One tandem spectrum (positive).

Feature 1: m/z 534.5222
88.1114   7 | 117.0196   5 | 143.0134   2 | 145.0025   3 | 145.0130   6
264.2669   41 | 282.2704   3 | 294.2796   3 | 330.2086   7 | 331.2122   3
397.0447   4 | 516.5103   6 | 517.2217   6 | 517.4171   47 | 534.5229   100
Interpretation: Cer 18:1;O2/17:0, C35H69NO3, [M+H-H2O]+; ceramide by its class-specific fragments. tR 8.6 min.
Annotated peaks: 534.5229 precursor | 294.2796 C19H36NO+ | 264.2669 C18H34N+ | 88.1114 C5H14N+

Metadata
Organism or sample type: Homo sapiens
Clinical group: metabolic syndrome
Time: visit 4
Material: plasma
Project: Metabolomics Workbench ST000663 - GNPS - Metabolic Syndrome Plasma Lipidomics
